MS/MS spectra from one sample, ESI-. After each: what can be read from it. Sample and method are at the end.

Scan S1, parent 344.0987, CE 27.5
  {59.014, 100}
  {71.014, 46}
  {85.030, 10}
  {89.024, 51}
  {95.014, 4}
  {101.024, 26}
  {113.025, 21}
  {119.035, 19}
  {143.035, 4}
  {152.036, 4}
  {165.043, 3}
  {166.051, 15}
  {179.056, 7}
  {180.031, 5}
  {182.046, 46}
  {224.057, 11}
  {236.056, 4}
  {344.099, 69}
The ion is C14H18NO9-.
Fragment ions: 344.099 = C14H18NO9- (precursor); 224.057 = C10H10NO5-; 182.046 = C8H8NO4-; 180.031 = C8H6NO4-; 179.056 = C6H11O6-; 166.051 = C8H8NO3-; 143.035 = C6H7O4-; 119.035 = C4H7O4-; 113.025 = C5H5O3-; 101.024 = C4H5O3-; 89.024 = C3H5O3-; 85.030 = C4H5O2-; 71.014 = C3H3O2-; 59.014 = C2H3O2-

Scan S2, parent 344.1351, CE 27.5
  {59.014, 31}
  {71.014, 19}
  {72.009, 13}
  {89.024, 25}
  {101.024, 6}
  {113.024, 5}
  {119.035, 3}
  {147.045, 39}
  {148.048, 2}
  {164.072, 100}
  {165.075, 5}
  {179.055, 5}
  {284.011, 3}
The ion is C15H22NO8-.
Candidates for C15H23NO8 [M-H]-, with the chance of each: NC(Cc1ccccc1)C(=O)OC(O)C(O)C(O)C(O)C(O)CO 34%; O=C(O)C(Cc1ccccc1)NC(O)C(O)C(O)C(O)C(O)CO 8%; not listed 58%
Fragment ions: 179.055 = C6H11O6-; 164.072 = C9H10NO2-; 147.045 = C9H7O2-; 113.024 = C5H5O3-; 101.024 = C4H5O3-; 89.024 = C3H5O3-; 72.009 = C2H2NO2-; 71.014 = C3H3O2-; 59.014 = C2H3O2-

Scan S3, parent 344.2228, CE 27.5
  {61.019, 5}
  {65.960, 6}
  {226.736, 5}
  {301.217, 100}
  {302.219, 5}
The ion is C21H30NO3-.
Fragment ions: 301.217 = C20H29O2-

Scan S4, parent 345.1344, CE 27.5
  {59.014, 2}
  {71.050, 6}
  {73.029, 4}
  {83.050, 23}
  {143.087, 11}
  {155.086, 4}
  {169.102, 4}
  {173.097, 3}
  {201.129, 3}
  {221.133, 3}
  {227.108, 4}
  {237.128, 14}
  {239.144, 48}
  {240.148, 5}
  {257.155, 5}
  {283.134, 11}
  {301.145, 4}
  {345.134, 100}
Ion C19H21O6-, likely [M-H]- of C19H22O6; structure open.
Candidates for C19H22O6 [M-H]-, with the chance of each: Gibberellin A30, C=C1CC23CC1C(O)CC2C12C=CC(O)C(C)(C(=O)O1)C2C3C(=O)O 14%; Gibberellic acid, C=C1CC23CC1(O)CCC2C12C=CC(O)C(C)(C(=O)O1)C2C3C(=O)O 8%; C=C1CC23CC1(O)CCC2C1=CC2OC(=O)C(C)(C2O)C1C3C(=O)O 5%; not listed 73%
Fragment ions: 345.134 = C19H21O6- (precursor); 301.145 = C18H21O4-; 283.134 = C18H19O3-; 257.155 = C17H21O2-; 239.144 = C17H19O-; 237.128 = C17H17O-; 227.108 = C15H15O2-; 221.133 = C17H17-; 201.129 = C14H17O-; 173.097 = C12H13O-; 169.102 = C13H13-; 155.086 = C12H11-; 143.087 = C11H11-; 83.050 = C5H7O-; 73.029 = C3H5O2-; 71.050 = C4H7O-; 59.014 = C2H3O2-

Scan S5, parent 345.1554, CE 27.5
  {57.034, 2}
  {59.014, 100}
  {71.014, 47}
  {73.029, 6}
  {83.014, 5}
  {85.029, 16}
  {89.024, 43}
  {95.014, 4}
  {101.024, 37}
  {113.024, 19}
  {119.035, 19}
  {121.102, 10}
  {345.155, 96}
Ion C16H25O8-, likely [M-H]- of C16H26O8; structure open.
Fragment ions: 345.155 = C16H25O8- (precursor); 121.102 = C9H13-; 119.035 = C4H7O4-; 113.024 = C5H5O3-; 101.024 = C4H5O3-; 95.014 = C5H3O2-; 89.024 = C3H5O3-; 85.029 = C4H5O2-; 83.014 = C4H3O2-; 73.029 = C3H5O2-; 71.014 = C3H3O2-; 59.014 = C2H3O2-

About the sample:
Organism listed for the study: Sagittaria trifolia
Acquired on: Q Exactive
Data set: Reference metabolome of Sagittaria trifolia, several tissues, redundant spectra removed
